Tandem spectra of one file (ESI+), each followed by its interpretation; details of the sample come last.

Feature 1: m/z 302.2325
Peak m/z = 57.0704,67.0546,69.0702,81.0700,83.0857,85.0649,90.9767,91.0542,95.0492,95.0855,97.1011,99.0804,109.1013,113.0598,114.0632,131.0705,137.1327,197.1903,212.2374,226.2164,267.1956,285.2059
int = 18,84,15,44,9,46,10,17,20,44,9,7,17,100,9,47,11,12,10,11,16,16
Ion formula C16H32NO4+; adduct and structure open. (p = 1.00). It comes off at 305 s.
Peak formulas, by exact mass: 285.2059 C16H29O4+ (loss of NH3) | 267.1956 C16H27O3+ (loss of H2O + NH3) | 226.2164 C14H28NO+ (loss of C2H4O3) | 212.2374 C14H30N+ (loss of C2H2O4) | 197.1903 C13H25O+ (loss of C3H7NO3) | 137.1327 C10H17+ (loss of C6H15NO4) | 131.0705 C6H11O3+ (loss of C10H21NO) | 113.0598 C6H9O2+ (loss of C10H23NO2) | 109.1013 C8H13+ (loss of C8H19NO4) | 99.0804 C6H11O+ | 97.1011 C7H13+ | 95.0855 C7H11+ | 95.0492 C6H7O+ | 91.0542 C7H7+ | 85.0649 C5H9O+ | 83.0857 C6H11+ | 81.0700 C6H9+ | 69.0702 C5H9+ | 67.0546 C5H7+ | 57.0704 C4H9+

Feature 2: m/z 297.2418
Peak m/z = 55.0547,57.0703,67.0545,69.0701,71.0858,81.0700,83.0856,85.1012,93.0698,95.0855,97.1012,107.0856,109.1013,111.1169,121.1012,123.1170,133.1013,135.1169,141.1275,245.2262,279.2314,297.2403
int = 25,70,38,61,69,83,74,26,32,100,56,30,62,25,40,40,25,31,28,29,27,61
Unknown. It comes off at 307 s.

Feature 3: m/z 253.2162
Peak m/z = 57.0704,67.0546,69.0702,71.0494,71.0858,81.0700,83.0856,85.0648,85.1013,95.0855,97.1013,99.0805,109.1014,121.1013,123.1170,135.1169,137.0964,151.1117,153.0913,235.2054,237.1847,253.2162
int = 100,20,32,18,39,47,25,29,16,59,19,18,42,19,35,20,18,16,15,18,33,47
Ion formula C16H29O2+; adduct and structure open. (p = 1.00). It comes off at 309 s.
Peak formulas, by exact mass: 253.2162 precursor | 237.1847 C15H25O2+ (loss of CH4) | 235.2054 C16H27O+ (loss of H2O) | 153.0913 C9H13O2+ (loss of C7H16) | 151.1117 C10H15O+ (loss of C6H14O) | 137.0964 C9H13O+ (loss of C7H16O) | 135.1169 C10H15+ (loss of C6H14O2) | 123.1170 C9H15+ (loss of C7H14O2) | 121.1013 C9H13+ (loss of C7H16O2) | 109.1014 C8H13+ (loss of C8H16O2) | 99.0805 C6H11O+ (loss of C10H18O) | 97.1013 C7H13+ (loss of C9H16O2) | 95.0855 C7H11+ (loss of C9H18O2) | 85.1013 C6H13+ (loss of C10H16O2) | 85.0648 C5H9O+ (loss of C11H20O) | 83.0856 C6H11+ (loss of C10H18O2) | 81.0700 C6H9+ (loss of C10H20O2) | 71.0858 C5H11+ (loss of C11H18O2) | 71.0494 C4H7O+ (loss of C12H22O) | 69.0702 C5H9+ (loss of C11H20O2) | 67.0546 C5H7+ (loss of C11H22O2) | 57.0704 C4H9+ (loss of C12H20O2)

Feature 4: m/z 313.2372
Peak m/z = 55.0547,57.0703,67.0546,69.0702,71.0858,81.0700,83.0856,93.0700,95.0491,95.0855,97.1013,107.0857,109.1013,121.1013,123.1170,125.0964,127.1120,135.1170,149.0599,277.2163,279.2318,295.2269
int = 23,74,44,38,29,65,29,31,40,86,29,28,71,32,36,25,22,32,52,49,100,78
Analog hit: FA 18:2;O | [M+H]+ | delta +15.9949 | +O. Ion C18H33O4+, neutral C18H32O4. Treat the relationship as a lead only. It comes off at 309 s.
Peak formulas, by exact mass: 295.2269 C18H31O3+ (loss of H2O) | 277.2163 C18H29O2+ (loss of 2 H2O) | 135.1170 C10H15+ (loss of C8H18O4) | 127.1120 C8H15O+ (loss of C10H18O3) | 125.0964 C8H13O+ (loss of C10H20O3) | 123.1170 C9H15+ (loss of C9H18O4) | 121.1013 C9H13+ (loss of C9H20O4) | 109.1013 C8H13+ | 107.0857 C8H11+ | 97.1013 C7H13+ | 95.0855 C7H11+ | 95.0491 C6H7O+ | 93.0700 C7H9+ | 83.0856 C6H11+ | 81.0700 C6H9+ | 71.0858 C5H11+ | 69.0702 C5H9+ | 67.0546 C5H7+ | 57.0703 C4H9+ | 55.0547 C4H7+

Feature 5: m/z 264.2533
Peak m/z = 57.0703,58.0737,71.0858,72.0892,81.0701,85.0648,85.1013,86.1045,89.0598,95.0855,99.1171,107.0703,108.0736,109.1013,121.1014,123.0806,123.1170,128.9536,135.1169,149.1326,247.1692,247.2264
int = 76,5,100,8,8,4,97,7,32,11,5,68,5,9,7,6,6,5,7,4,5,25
Ion C14H34NO3+, likely [M+NH4]+ of C14H30O3; structure open. (p = 0.96). It comes off at 310 s.
Peak formulas, by exact mass: 247.2264 C14H31O3+ (loss of NH3) | 135.1169 C10H15+ (loss of C4H19NO3) | 123.1170 C9H15+ (loss of C5H19NO3) | 121.1014 C9H13+ (loss of C5H21NO3) | 109.1013 C8H13+ (loss of C6H21NO3) | 107.0703 C4H11O3+ (loss of C10H23N) | 99.1171 C7H15+ (loss of C7H19NO3) | 95.0855 C7H11+ (loss of C7H23NO3) | 85.1013 C6H13+ (loss of C8H21NO3) | 85.0648 C5H9O+ (loss of C9H25NO2) | 81.0701 C6H9+ (loss of C8H25NO3) | 71.0858 C5H11+ (loss of C9H23NO3) | 57.0703 C4H9+
Candidates for C14H30O3 [M+NH4]+, with the chance of each: 2-(2-decoxyethoxy)ethanol, CCCCCCCCCCOCCOCCO: 0.24 | 2-[2-(8-methylnonoxy)ethoxy]ethanol, CC(C)CCCCCCCOCCOCCO: 0.08 | 2-[2-(7-methylnonoxy)ethoxy]ethanol, CCC(C)CCCCCCOCCOCCO: 0.04 | other: 0.64

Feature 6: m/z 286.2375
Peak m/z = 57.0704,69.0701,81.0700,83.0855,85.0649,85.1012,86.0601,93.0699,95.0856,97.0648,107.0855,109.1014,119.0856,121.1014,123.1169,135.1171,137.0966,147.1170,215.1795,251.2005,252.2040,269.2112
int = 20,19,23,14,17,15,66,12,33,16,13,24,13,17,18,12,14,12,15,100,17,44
Ion formula C16H32NO3+; adduct and structure open. (p = 1.00). It comes off at 312 s.
Peak formulas, by exact mass: 269.2112 C16H29O3+ (loss of NH3) | 251.2005 C16H27O2+ (loss of H2O + NH3) | 215.1795 C16H23+ (loss of H9NO3) | 147.1170 C11H15+ (loss of C5H17NO3) | 137.0966 C9H13O+ (loss of C7H19NO2) | 135.1171 C10H15+ (loss of C6H17NO3) | 123.1169 C9H15+ (loss of C7H17NO3) | 121.1014 C9H13+ (loss of C7H19NO3) | 119.0856 C9H11+ (loss of C7H21NO3) | 109.1014 C8H13+ (loss of C8H19NO3) | 107.0855 C8H11+ (loss of C8H21NO3) | 97.0648 C6H9O+ (loss of C10H23NO2) | 95.0856 C7H11+ (loss of C9H21NO3) | 93.0699 C7H9+ (loss of C9H23NO3) | 85.1012 C6H13+ | 85.0649 C5H9O+ | 83.0855 C6H11+ | 81.0700 C6H9+ | 69.0701 C5H9+ | 57.0704 C4H9+

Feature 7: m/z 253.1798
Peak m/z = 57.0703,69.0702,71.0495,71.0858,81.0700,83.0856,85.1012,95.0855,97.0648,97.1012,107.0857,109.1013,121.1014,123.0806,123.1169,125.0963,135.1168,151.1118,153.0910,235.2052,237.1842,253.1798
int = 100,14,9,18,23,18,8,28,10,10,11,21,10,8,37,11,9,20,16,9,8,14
Ion formula C15H25O3+; adduct and structure open. (p = 1.00). It comes off at 312 s.
Peak formulas, by exact mass: 253.1798 precursor | 153.0910 C9H13O2+ (loss of C6H12O) | 151.1118 C10H15O+ (loss of C5H10O2) | 135.1168 C10H15+ (loss of C5H10O3) | 125.0963 C8H13O+ (loss of C7H12O2) | 123.1169 C9H15+ (loss of C6H10O3) | 121.1014 C9H13+ (loss of C6H12O3) | 109.1013 C8H13+ (loss of C7H12O3) | 107.0857 C8H11+ (loss of C7H14O3) | 97.1012 C7H13+ (loss of C8H12O3) | 97.0648 C6H9O+ (loss of C9H16O2) | 95.0855 C7H11+ (loss of C8H14O3) | 85.1012 C6H13+ (loss of C9H12O3) | 83.0856 C6H11+ (loss of C9H14O3) | 81.0700 C6H9+ (loss of C9H16O3) | 71.0858 C5H11+ (loss of C10H14O3) | 71.0495 C4H7O+ (loss of C11H18O2) | 69.0702 C5H9+ (loss of C10H16O3) | 57.0703 C4H9+ (loss of C11H16O3)

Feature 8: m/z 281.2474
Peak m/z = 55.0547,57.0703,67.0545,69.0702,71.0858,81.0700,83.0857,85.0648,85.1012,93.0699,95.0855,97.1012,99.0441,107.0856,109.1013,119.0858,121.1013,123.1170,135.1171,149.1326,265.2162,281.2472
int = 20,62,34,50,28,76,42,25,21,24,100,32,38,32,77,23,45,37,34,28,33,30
Ion formula C18H33O2+; adduct and structure open. (p = 1.00). It comes off at 313 s.
Peak formulas, by exact mass: 281.2472 precursor | 265.2162 C17H29O2+ (loss of CH4) | 149.1326 C11H17+ (loss of C7H16O2) | 135.1171 C10H15+ (loss of C8H18O2) | 123.1170 C9H15+ (loss of C9H18O2) | 121.1013 C9H13+ (loss of C9H20O2) | 119.0858 C9H11+ (loss of C9H22O2) | 109.1013 C8H13+ (loss of C10H20O2) | 107.0856 C8H11+ (loss of C10H22O2) | 99.0441 C5H7O2+ (loss of C13H26) | 97.1012 C7H13+ (loss of C11H20O2) | 95.0855 C7H11+ (loss of C11H22O2) | 93.0699 C7H9+ (loss of C11H24O2) | 85.1012 C6H13+ (loss of C12H20O2) | 85.0648 C5H9O+ (loss of C13H24O) | 83.0857 C6H11+ (loss of C12H22O2) | 81.0700 C6H9+ | 71.0858 C5H11+ | 69.0702 C5H9+ | 67.0545 C5H7+ | 57.0703 C4H9+ | 55.0547 C4H7+

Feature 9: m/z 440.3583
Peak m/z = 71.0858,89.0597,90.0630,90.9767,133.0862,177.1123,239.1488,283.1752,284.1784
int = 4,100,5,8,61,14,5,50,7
Ion C22H50NO7+, likely [M+NH4]+ of C22H46O7; structure open. Class: Organooxygen compounds. (p = 0.95). It comes off at 317 s.
Peak formulas, by exact mass: 283.1752 C12H27O7+ (loss of C10H23N) | 239.1488 C10H23O6+ | 177.1123 C8H17O4+ | 133.0862 C6H13O3+ | 89.0597 C4H9O2+ | 71.0858 C5H11+
Candidates for C22H46O7 [M+NH4]+, with the chance of each: CCCCCCCCCCOCCOCCOCCOCCOCCOCCO: 0.42 | CCCCCCCCC(C)OCCOCCOCCOCCOCCOCCO (in silico): 0.05 | CCCCCC(CCC)COCCOCCOCCOCCOCCOCCO: 0.05 | other: 0.48

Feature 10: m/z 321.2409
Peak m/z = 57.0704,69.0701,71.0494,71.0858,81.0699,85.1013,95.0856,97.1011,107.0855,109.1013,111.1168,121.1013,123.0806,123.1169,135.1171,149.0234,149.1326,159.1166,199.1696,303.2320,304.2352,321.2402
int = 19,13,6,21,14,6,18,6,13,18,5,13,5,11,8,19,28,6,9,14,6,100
Unassigned. It comes off at 321 s.

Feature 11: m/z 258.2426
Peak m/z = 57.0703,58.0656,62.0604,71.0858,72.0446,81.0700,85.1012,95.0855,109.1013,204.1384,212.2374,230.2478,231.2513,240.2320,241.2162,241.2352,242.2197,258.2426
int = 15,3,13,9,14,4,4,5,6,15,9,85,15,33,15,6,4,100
Ion C15H32NO2+, likely [M+H]+ of C15H31NO2; structure open. (p = 0.90). It comes off at 324 s.
Peak formulas, by exact mass: 258.2426 precursor | 241.2162 C15H29O2+ (loss of NH3) | 240.2320 C15H30NO+ (loss of H2O) | 230.2478 C14H32NO+ (loss of CO) | 212.2374 C14H30N+ (loss of CH2O2) | 109.1013 C8H13+ (loss of C7H19NO2) | 95.0855 C7H11+ (loss of C8H21NO2) | 85.1012 C6H13+ (loss of C9H19NO2) | 81.0700 C6H9+ (loss of C9H23NO2) | 72.0446 C3H6NO+ (loss of C12H26O) | 71.0858 C5H11+ (loss of C10H21NO2) | 62.0604 C2H8NO+ (loss of C13H24O) | 58.0656 C3H8N+ | 57.0703 C4H9+
Candidates for C15H31NO2 [M+H]+, with the chance of each: CCCCCCCCCCCCN(C=O)CCO (in silico): 0.20 | other: 0.80

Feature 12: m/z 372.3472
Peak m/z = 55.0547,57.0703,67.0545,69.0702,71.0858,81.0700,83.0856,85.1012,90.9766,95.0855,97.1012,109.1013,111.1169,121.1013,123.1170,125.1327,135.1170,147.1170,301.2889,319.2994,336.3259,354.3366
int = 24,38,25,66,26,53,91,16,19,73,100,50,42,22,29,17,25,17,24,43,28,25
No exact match. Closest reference: FA 22:1 amide ([M+H]+ 338.3417), shifted by +34.0055 (+H2O2). Formula C22H45NO3, [M+H]+. The formula is firmer than the structure. It comes off at 330 s.
Peak formulas, by exact mass: 135.1170 C10H15+ | 125.1327 C9H17+ | 123.1170 C9H15+ | 121.1013 C9H13+ | 111.1169 C8H15+ | 109.1013 C8H13+ | 97.1012 C7H13+ | 95.0855 C7H11+ | 85.1012 C6H13+ | 83.0856 C6H11+ | 81.0700 C6H9+ | 71.0858 C5H11+ | 69.0702 C5H9+ | 67.0545 C5H7+ | 57.0703 C4H9+ | 55.0547 C4H7+

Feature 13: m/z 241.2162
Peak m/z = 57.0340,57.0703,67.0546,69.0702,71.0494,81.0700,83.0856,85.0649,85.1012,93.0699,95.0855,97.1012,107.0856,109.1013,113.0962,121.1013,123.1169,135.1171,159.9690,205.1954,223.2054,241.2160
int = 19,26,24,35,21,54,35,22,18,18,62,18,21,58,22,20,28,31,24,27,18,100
Ion formula C15H29O2+; adduct and structure open. (p = 0.99). It comes off at 333 s.
Peak formulas, by exact mass: 241.2160 precursor | 223.2054 C15H27O+ (loss of H2O) | 205.1954 C15H25+ (loss of 2 H2O) | 123.1169 C9H15+ (loss of C6H14O2) | 121.1013 C9H13+ (loss of C6H16O2) | 113.0962 C7H13O+ (loss of C8H16O) | 109.1013 C8H13+ (loss of C7H16O2) | 107.0856 C8H11+ (loss of C7H18O2) | 97.1012 C7H13+ (loss of C8H16O2) | 95.0855 C7H11+ (loss of C8H18O2) | 93.0699 C7H9+ (loss of C8H20O2) | 85.1012 C6H13+ (loss of C9H16O2) | 85.0649 C5H9O+ (loss of C10H20O) | 83.0856 C6H11+ (loss of C9H18O2) | 81.0700 C6H9+ (loss of C9H20O2) | 71.0494 C4H7O+ (loss of C11H22O) | 69.0702 C5H9+ (loss of C10H20O2) | 67.0546 C5H7+ (loss of C10H22O2) | 57.0703 C4H9+ (loss of C11H20O2) | 57.0340 C3H5O+ (loss of C12H24O)

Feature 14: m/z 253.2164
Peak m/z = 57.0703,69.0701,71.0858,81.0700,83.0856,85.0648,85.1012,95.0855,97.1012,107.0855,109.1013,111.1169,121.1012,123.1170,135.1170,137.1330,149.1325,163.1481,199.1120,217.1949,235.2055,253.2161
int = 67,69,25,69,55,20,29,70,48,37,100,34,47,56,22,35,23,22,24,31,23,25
Ion formula C16H29O2+; adduct and structure open. Class: Fatty Acyls. (p = 1.00). It comes off at 336 s.
Peak formulas, by exact mass: 253.2161 precursor | 235.2055 C16H27O+ (loss of H2O) | 217.1949 C16H25+ (loss of 2 H2O) | 163.1481 C12H19+ (loss of C4H10O2) | 149.1325 C11H17+ (loss of C5H12O2) | 137.1330 C10H17+ (loss of C6H12O2) | 135.1170 C10H15+ (loss of C6H14O2) | 123.1170 C9H15+ (loss of C7H14O2) | 121.1012 C9H13+ (loss of C7H16O2) | 111.1169 C8H15+ (loss of C8H14O2) | 109.1013 C8H13+ (loss of C8H16O2) | 107.0855 C8H11+ (loss of C8H18O2) | 97.1012 C7H13+ (loss of C9H16O2) | 95.0855 C7H11+ (loss of C9H18O2) | 85.1012 C6H13+ (loss of C10H16O2) | 85.0648 C5H9O+ (loss of C11H20O) | 83.0856 C6H11+ (loss of C10H18O2) | 81.0700 C6H9+ (loss of C10H20O2) | 71.0858 C5H11+ (loss of C11H18O2) | 69.0701 C5H9+ (loss of C11H20O2) | 57.0703 C4H9+ (loss of C12H20O2)

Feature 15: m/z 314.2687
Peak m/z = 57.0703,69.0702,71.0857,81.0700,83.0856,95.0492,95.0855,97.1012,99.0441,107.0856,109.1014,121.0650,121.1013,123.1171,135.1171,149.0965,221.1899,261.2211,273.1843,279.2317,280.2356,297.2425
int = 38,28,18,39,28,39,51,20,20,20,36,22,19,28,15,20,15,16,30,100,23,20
Ion formula C18H36NO3+; adduct and structure open. (p = 1.00). It comes off at 336 s.
Peak formulas, by exact mass: 297.2425 C18H33O3+ (loss of NH3) | 279.2317 C18H31O2+ (loss of H2O + NH3) | 261.2211 C18H29O+ (loss of 2 H2O + NH3) | 221.1899 C15H25O+ (loss of C3H11NO2) | 149.0965 C10H13O+ (loss of C8H23NO2) | 135.1171 C10H15+ (loss of C8H21NO3) | 123.1171 C9H15+ (loss of C9H21NO3) | 121.1013 C9H13+ (loss of C9H23NO3) | 121.0650 C8H9O+ (loss of C10H27NO2) | 109.1014 C8H13+ | 107.0856 C8H11+ | 99.0441 C5H7O2+ | 97.1012 C7H13+ | 95.0855 C7H11+ | 95.0492 C6H7O+ | 83.0856 C6H11+ | 81.0700 C6H9+ | 71.0857 C5H11+ | 69.0702 C5H9+ | 57.0703 C4H9+

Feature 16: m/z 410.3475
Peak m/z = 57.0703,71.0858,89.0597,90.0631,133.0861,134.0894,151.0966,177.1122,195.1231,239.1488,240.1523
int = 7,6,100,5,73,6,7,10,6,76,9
Ion C21H48NO6+, likely [M+NH4]+ of C21H44O6; structure open. Class: Organooxygen compounds. (p = 0.97). It comes off at 338 s.
Peak formulas, by exact mass: 239.1488 C10H23O6+ (loss of C11H25N) | 195.1231 C8H19O5+ | 151.0966 C6H15O4+ | 71.0858 C5H11+ | 57.0703 C4H9+
Candidates for C21H44O6 [M+NH4]+, with the chance of each: 2-[2-[2-[2-(2-undecoxyethoxy)ethoxy]ethoxy]ethoxy]ethanol, CCCCCCCCCCCOCCOCCOCCOCCOCCO: 0.43 | CCCCCCCCCC(C)OCCOCCOCCOCCOCCO: 0.19 | CCCCCCCCC(CC)OCCOCCOCCOCCOCCO: 0.06 | other: 0.32

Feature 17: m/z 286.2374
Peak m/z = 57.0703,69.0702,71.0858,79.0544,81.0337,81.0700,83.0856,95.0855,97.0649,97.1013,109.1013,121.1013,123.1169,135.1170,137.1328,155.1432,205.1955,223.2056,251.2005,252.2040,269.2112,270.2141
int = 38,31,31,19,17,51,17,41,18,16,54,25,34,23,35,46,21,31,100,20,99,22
Ion formula C16H32NO3+; adduct and structure open. (p = 0.99). It comes off at 338 s.
Peak formulas, by exact mass: 269.2112 C16H29O3+ (loss of NH3) | 251.2005 C16H27O2+ (loss of H2O + NH3) | 223.2056 C15H27O+ (loss of CH5NO2) | 205.1955 C15H25+ (loss of CH7NO3) | 155.1432 C10H19O+ (loss of C6H13NO2) | 137.1328 C10H17+ (loss of C6H15NO3) | 135.1170 C10H15+ (loss of C6H17NO3) | 123.1169 C9H15+ (loss of C7H17NO3) | 121.1013 C9H13+ (loss of C7H19NO3) | 109.1013 C8H13+ (loss of C8H19NO3) | 97.1013 C7H13+ (loss of C9H19NO3) | 97.0649 C6H9O+ (loss of C10H23NO2) | 95.0855 C7H11+ (loss of C9H21NO3) | 83.0856 C6H11+ | 81.0700 C6H9+ | 81.0337 C5H5O+ | 79.0544 C6H7+ | 71.0858 C5H11+ | 69.0702 C5H9+ | 57.0703 C4H9+

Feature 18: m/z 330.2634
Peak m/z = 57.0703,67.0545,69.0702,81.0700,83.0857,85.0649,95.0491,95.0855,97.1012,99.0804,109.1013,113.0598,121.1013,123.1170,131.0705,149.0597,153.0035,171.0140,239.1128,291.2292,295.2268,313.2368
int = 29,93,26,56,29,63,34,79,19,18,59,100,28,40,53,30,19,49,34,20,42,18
Ion C18H36NO4+, likely [M+NH4]+ of C18H32O4; structure open. (p = 0.95). It comes off at 340 s.
Peak formulas, by exact mass: 313.2368 C18H33O4+ (loss of NH3) | 295.2268 C18H31O3+ (loss of H2O + NH3) | 149.0597 C9H9O2+ (loss of C9H27NO2) | 131.0705 C6H11O3+ (loss of C12H25NO) | 123.1170 C9H15+ | 121.1013 C9H13+ | 113.0598 C6H9O2+ | 109.1013 C8H13+ | 99.0804 C6H11O+ | 97.1012 C7H13+ | 95.0855 C7H11+ | 95.0491 C6H7O+ | 85.0649 C5H9O+ | 83.0857 C6H11+ | 81.0700 C6H9+ | 69.0702 C5H9+ | 67.0545 C5H7+ | 57.0703 C4H9+

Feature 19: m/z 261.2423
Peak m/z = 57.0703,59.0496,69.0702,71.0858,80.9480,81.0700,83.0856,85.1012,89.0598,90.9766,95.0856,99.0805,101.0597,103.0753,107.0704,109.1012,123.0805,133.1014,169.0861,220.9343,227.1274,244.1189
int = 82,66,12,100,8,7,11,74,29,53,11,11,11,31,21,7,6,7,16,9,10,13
Ion C15H33O3+, likely [M+H]+ of C15H32O3; structure open. (p = 0.91). It comes off at 342 s.
Peak formulas, by exact mass: 109.1012 C8H13+ (loss of C7H20O3) | 107.0704 C4H11O3+ (loss of C11H22) | 103.0753 C5H11O2+ (loss of C10H22O) | 101.0597 C5H9O2+ (loss of C10H24O) | 99.0805 C6H11O+ (loss of C9H22O2) | 95.0856 C7H11+ (loss of C8H22O3) | 85.1012 C6H13+ (loss of C9H20O3) | 83.0856 C6H11+ (loss of C9H22O3) | 81.0700 C6H9+ (loss of C9H24O3) | 71.0858 C5H11+ (loss of C10H22O3) | 69.0702 C5H9+ (loss of C10H24O3) | 59.0496 C3H7O+ | 57.0703 C4H9+

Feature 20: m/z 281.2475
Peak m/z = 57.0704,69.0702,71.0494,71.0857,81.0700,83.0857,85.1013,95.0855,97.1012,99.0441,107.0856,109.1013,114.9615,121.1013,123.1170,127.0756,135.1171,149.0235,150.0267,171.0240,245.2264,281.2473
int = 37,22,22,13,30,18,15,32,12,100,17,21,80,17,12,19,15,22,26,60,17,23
Ion formula C18H33O2+; adduct and structure open. (p = 1.00). It comes off at 344 s.
Peak formulas, by exact mass: 281.2473 precursor | 245.2264 C18H29+ (loss of 2 H2O) | 135.1171 C10H15+ (loss of C8H18O2) | 127.0756 C7H11O2+ (loss of C11H22) | 123.1170 C9H15+ (loss of C9H18O2) | 121.1013 C9H13+ (loss of C9H20O2) | 109.1013 C8H13+ (loss of C10H20O2) | 107.0856 C8H11+ (loss of C10H22O2) | 99.0441 C5H7O2+ (loss of C13H26) | 97.1012 C7H13+ (loss of C11H20O2) | 95.0855 C7H11+ (loss of C11H22O2) | 85.1013 C6H13+ (loss of C12H20O2) | 83.0857 C6H11+ (loss of C12H22O2) | 81.0700 C6H9+ | 71.0857 C5H11+ | 71.0494 C4H7O+ | 69.0702 C5H9+ | 57.0704 C4H9+

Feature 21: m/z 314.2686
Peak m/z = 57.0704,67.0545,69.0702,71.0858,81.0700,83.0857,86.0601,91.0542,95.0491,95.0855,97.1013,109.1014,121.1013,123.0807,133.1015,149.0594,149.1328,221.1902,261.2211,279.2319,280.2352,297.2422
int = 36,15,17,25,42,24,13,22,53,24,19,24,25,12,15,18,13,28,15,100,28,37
Ion formula C18H36NO3+; adduct and structure open. (p = 1.00). It comes off at 350 s.
Peak formulas, by exact mass: 297.2422 C18H33O3+ (loss of NH3) | 279.2319 C18H31O2+ (loss of H2O + NH3) | 261.2211 C18H29O+ (loss of 2 H2O + NH3) | 221.1902 C15H25O+ (loss of C3H11NO2) | 149.1328 C11H17+ (loss of C7H19NO3) | 133.1015 C10H13+ (loss of C8H23NO3) | 121.1013 C9H13+ (loss of C9H23NO3) | 109.1014 C8H13+ | 97.1013 C7H13+ | 95.0855 C7H11+ | 95.0491 C6H7O+ | 91.0542 C7H7+ | 83.0857 C6H11+ | 81.0700 C6H9+ | 71.0858 C5H11+ | 69.0702 C5H9+ | 67.0545 C5H7+ | 57.0704 C4H9+

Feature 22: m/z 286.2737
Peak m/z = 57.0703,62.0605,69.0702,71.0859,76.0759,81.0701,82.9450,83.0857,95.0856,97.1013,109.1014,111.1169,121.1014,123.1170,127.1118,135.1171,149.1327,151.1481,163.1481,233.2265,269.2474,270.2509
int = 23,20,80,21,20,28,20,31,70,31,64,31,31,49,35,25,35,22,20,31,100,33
Ion formula C17H36NO2+; adduct and structure open. (p = 1.00). It comes off at 352 s.
Peak formulas, by exact mass: 269.2474 C17H33O2+ (loss of NH3) | 233.2265 C17H29+ (loss of 2 H2O + NH3) | 151.1481 C11H19+ (loss of C6H17NO2) | 149.1327 C11H17+ (loss of C6H19NO2) | 135.1171 C10H15+ (loss of C7H21NO2) | 127.1118 C8H15O+ (loss of C9H21NO) | 123.1170 C9H15+ (loss of C8H21NO2) | 121.1014 C9H13+ (loss of C8H23NO2) | 111.1169 C8H15+ (loss of C9H21NO2) | 109.1014 C8H13+ (loss of C9H23NO2) | 97.1013 C7H13+ (loss of C10H23NO2) | 95.0856 C7H11+ (loss of C10H25NO2) | 83.0857 C6H11+ | 81.0701 C6H9+ | 71.0859 C5H11+ | 69.0702 C5H9+ | 57.0703 C4H9+

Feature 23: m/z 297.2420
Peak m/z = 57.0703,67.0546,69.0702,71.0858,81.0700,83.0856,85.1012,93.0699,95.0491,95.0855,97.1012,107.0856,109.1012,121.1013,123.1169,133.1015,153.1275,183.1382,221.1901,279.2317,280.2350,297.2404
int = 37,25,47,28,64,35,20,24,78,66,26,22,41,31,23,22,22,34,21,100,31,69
No confident match or formula. It comes off at 353 s.

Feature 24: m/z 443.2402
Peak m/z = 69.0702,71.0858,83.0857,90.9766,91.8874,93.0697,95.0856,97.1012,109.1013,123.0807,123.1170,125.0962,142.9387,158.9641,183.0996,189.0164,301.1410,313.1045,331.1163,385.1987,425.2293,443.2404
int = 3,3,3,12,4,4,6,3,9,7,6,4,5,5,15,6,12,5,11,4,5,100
Ion C24H36NaO6+, likely [M+Na]+ of C24H36O6; structure open. Class: Benzene and substituted derivatives. (p = 0.92). It comes off at 356 s.
Peak formulas, by exact mass: 443.2404 precursor | 425.2293 C24H34NaO5+ (loss of H2O) | 385.1987 C21H30NaO5+ (loss of C3H6O) | 331.1163 C16H20NaO6+ (loss of C8H16) | 313.1045 C16H18NaO5+ (loss of C8H18O) | 301.1410 C16H22NaO4+ (loss of C8H14O2) | 189.0164 C8H6NaO4+ | 183.0996 C8H16NaO3+ | 125.0962 C8H13O+ | 123.1170 C9H15+ | 109.1013 C8H13+ | 97.1012 C7H13+ | 95.0856 C7H11+ | 93.0697 C7H9+ | 83.0857 C6H11+ | 71.0858 C5H11+ | 69.0702 C5H9+

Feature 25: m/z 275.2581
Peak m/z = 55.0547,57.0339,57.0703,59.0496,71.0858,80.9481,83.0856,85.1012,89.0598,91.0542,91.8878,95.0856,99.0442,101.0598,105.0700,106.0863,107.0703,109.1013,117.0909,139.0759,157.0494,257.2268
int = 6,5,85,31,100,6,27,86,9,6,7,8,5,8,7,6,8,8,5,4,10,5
Ion C16H35O3+, likely [M+H]+ of C16H34O3; structure open. (p = 0.94). It comes off at 357 s.
Peak formulas, by exact mass: 117.0909 C6H13O2+ (loss of C10H22O) | 109.1013 C8H13+ (loss of C8H22O3) | 107.0703 C4H11O3+ (loss of C12H24) | 101.0598 C5H9O2+ (loss of C11H26O) | 95.0856 C7H11+ (loss of C9H24O3) | 85.1012 C6H13+ (loss of C10H22O3) | 83.0856 C6H11+ (loss of C10H24O3) | 71.0858 C5H11+ | 59.0496 C3H7O+ | 57.0703 C4H9+ | 57.0339 C3H5O+ | 55.0547 C4H7+
Candidates for C16H34O3 [M+H]+, with the chance of each: 2-(2-dodecoxyethoxy)ethanol, CCCCCCCCCCCCOCCOCCO: 0.30 | 2-[2-(10-methylundecoxy)ethoxy]ethanol, CC(C)CCCCCCCCCOCCOCCO: 0.04 | 3-dodecoxy-2-methoxypropan-1-ol, CCCCCCCCCCCCOCC(CO)OC: 0.03 | other: 0.63

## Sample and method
Sample metadata: blank injection
